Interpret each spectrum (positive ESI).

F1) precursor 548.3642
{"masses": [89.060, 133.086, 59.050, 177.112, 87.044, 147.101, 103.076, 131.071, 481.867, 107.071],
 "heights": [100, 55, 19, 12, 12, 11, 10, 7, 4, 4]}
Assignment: Ion C24H54NO12+, likely [M+NH4]+ of C24H50O12; structure open. Class: Organooxygen compounds. RT = 3.2 min.
Candidates for C24H50O12 [M+NH4]+, with the chance of each: CCOCCOCCOCCOCCOCCOCCOCCOCCOCCOCCOCCO (in silico): 0.13 | something else: 0.87
Annotated peaks: 59.050 = C3H7O+ | 87.044 = C4H7O2+ | 89.060 = C4H9O2+ | 103.076 = C5H11O2+ | 107.071 = C4H11O3+ | 131.071 = C6H11O3+ | 133.086 = C6H13O3+ | 147.101 = C7H15O3+ | 177.112 = C8H17O4+

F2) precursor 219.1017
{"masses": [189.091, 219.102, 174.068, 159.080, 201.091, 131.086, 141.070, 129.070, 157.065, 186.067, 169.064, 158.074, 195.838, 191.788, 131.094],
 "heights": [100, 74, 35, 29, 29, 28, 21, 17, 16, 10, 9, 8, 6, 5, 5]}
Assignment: Ion formula C13H15O3+; adduct and structure open. RT = 3.5 min.
Annotated peaks: 129.070 = C10H9+ | 131.086 = C10H11+ | 141.070 = C11H9+ | 157.065 = C11H9O+ | 159.080 = C11H11O+ | 169.064 = C12H9O+ | 174.068 = C11H10O2+• | 189.091 = C12H13O2+ | 201.091 = C13H13O2+ | 219.102 = C13H15O3+ precursor

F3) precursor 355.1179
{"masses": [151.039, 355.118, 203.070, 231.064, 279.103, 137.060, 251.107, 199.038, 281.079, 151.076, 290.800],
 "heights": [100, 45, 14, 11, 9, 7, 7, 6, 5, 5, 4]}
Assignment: Ion formula probably C20H19O6+. RT = 3.8 min.
Annotated peaks: 137.060 = C8H9O2+ | 151.039 = C8H7O3+ | 151.076 = C9H11O2+ | 199.038 = C12H7O3+ | 203.070 = C12H11O3+ | 231.064 = C13H11O4+ | 251.107 = C17H15O2+ | 279.103 = C18H15O3+ | 355.118 = C20H19O6+ precursor

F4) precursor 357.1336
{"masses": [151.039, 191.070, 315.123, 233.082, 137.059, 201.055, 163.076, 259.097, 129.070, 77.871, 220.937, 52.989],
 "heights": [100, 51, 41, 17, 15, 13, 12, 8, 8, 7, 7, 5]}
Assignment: Ion formula C20H21O6+; adduct and structure open. RT = 4.1 min.
Annotated peaks: 129.070 = C10H9+ | 137.059 = C8H9O2+ | 151.039 = C8H7O3+ | 163.076 = C10H11O2+ | 191.070 = C11H11O3+ | 201.055 = C12H9O3+ | 259.097 = C15H15O4+ | 315.123 = C18H19O5+

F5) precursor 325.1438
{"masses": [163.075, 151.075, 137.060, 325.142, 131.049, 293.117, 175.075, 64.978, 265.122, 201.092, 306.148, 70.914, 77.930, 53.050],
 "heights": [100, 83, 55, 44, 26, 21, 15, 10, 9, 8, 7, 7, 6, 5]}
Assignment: Ion formula C20H21O4+; adduct and structure open. RT = 4.2 min.
Annotated peaks: 131.049 = C9H7O+ | 137.060 = C8H9O2+ | 151.075 = C9H11O2+ | 163.075 = C10H11O2+ | 175.075 = C11H11O2+ | 265.122 = C18H17O2+ | 293.117 = C19H17O3+ | 325.142 = C20H21O4+ precursor

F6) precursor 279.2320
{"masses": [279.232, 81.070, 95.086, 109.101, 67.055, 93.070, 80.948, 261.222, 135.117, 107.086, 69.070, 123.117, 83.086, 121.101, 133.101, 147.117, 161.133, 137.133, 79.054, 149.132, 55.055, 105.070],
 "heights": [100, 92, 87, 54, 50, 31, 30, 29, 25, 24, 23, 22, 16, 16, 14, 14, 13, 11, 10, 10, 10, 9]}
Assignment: Ion formula C18H31O2+; adduct and structure open. Class: Fatty Acyls. RT = 4.4 min.
Annotated peaks: 55.055 = C4H7+ | 67.055 = C5H7+ | 69.070 = C5H9+ | 79.054 = C6H7+ | 81.070 = C6H9+ | 83.086 = C6H11+ | 93.070 = C7H9+ | 95.086 = C7H11+ | 105.070 = C8H9+ | 107.086 = C8H11+ | 109.101 = C8H13+ | 121.101 = C9H13+ | 123.117 = C9H15+ | 133.101 = C10H13+ | 135.117 = C10H15+ | 137.133 = C10H17+ | 147.117 = C11H15+ | 149.132 = C11H17+ | 161.133 = C12H17+ | 261.222 = C18H29O+ | 279.232 = C18H31O2+ precursor

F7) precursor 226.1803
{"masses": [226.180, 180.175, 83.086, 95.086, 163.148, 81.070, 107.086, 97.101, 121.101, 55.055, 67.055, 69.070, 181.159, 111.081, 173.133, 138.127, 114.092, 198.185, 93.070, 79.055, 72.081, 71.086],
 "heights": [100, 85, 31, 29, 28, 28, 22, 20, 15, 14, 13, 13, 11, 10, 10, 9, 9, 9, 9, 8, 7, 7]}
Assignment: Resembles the [M+H-H2O]+ spectrum of FA 13:1;O2 (m/z 227.1642); the precursor differs by +HN -O. (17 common, 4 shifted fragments) That gives C13H24NO2+. Likely change: O replaced by NH (such as acid to amide). The formula is firmer than the structure. RT = 4.4 min.
Annotated peaks: 55.055 = C4H7+ | 67.055 = C5H7+ | 69.070 = C5H9+ | 71.086 = C5H11+ | 72.081 = C4H10N+ | 79.055 = C6H7+ | 81.070 = C6H9+ | 83.086 = C6H11+ | 93.070 = C7H9+ | 95.086 = C7H11+ | 97.101 = C7H13+ | 107.086 = C8H11+ | 111.081 = C7H11O+ | 114.092 = C6H12NO+ | 121.101 = C9H13+ | 138.127 = C9H16N+ | 163.148 = C12H19+ | 180.175 = C12H22N+ | 181.159 = C12H21O+ | 226.180 = C13H24NO2+ precursor

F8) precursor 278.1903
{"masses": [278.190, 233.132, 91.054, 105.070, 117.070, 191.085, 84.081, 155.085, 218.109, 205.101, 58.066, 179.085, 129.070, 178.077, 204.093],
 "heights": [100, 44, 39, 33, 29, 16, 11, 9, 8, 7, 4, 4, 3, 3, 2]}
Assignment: Level 2: Amitriptyline | C20H23N | [M+H]+ | CN(C)CCC=C1c2ccccc2CCc2ccccc21. Class: Dibenzocycloheptenes. RT = 4.4 min.
Annotated peaks: 58.066 = C3H8N+ dimethyliminium | 84.081 = C5H10N+ | 91.054 = C7H7+ benzyl/tropylium | 105.070 = C8H9+ | 117.070 = C9H9+ | 129.070 = C10H9+ | 155.085 = C12H11+ | 179.085 = C14H11+ | 191.085 = C15H11+ | 205.101 = C16H13+ (piece *C=C1c2ccccc2CCc2ccccc21) | 218.109 = C17H14+• | 233.132 = C18H17+ | 278.190 = C20H24N+ precursor

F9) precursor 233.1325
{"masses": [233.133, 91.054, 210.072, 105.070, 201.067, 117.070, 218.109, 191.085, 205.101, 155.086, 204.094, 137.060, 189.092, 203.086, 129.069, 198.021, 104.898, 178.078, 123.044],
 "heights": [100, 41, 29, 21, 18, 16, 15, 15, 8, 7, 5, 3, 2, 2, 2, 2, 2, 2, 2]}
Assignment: Ion formula C18H17+; adduct and structure open. RT = 4.4 min.
Candidates, with the chance of each: C=CC=C1c2ccccc2CCc2ccccc21 as [M+H]+: 0.11 | OCCC=C1c2ccccc2CCc2ccccc21 as [M+H-H2O]+: 0.03 | something else: 0.86
Annotated peaks: 91.054 = C7H7+ | 105.070 = C8H9+ | 117.070 = C9H9+ | 129.069 = C10H9+ | 155.086 = C12H11+ | 191.085 = C15H11+ | 203.086 = C16H11+ | 204.094 = C16H12+• | 205.101 = C16H13+ | 218.109 = C17H14+• | 233.133 = C18H17+ precursor

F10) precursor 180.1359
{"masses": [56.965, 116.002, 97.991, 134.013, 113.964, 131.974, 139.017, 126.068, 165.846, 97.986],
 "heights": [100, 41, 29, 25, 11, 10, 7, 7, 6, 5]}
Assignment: Unassigned. RT = 4.6 min

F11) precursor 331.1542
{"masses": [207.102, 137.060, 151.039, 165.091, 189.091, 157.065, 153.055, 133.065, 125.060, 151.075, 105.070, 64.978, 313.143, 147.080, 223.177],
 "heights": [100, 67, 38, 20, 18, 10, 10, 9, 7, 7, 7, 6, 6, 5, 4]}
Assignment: Ion formula C19H23O5+; adduct and structure open. RT = 4.7 min.
Annotated peaks: 105.070 = C8H9+ | 125.060 = C7H9O2+ | 133.065 = C9H9O+ | 137.060 = C8H9O2+ | 147.080 = C10H11O+ | 151.039 = C8H7O3+ | 151.075 = C9H11O2+ | 153.055 = C8H9O3+ | 157.065 = C11H9O+ | 165.091 = C10H13O2+ | 189.091 = C12H13O2+ | 207.102 = C12H15O3+ | 313.143 = C19H21O4+

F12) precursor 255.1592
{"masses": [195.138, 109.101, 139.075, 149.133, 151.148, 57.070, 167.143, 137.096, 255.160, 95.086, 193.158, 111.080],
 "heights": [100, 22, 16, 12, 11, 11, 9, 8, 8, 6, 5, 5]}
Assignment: Ion formula C14H23O4+; adduct and structure open. RT = 4.8 min.
Annotated peaks: 57.070 = C4H9+ | 95.086 = C7H11+ | 109.101 = C8H13+ | 111.080 = C7H11O+ | 137.096 = C9H13O+ | 139.075 = C8H11O2+ | 149.133 = C11H17+ | 151.148 = C11H19+ | 167.143 = C11H19O+ | 193.158 = C13H21O+ | 195.138 = C12H19O2+ | 255.160 = C14H23O4+ precursor

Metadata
Source given for the study: environmental samples
Acquired on: Q Exactive
Method: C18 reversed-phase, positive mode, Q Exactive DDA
Material: permafrost soil
Data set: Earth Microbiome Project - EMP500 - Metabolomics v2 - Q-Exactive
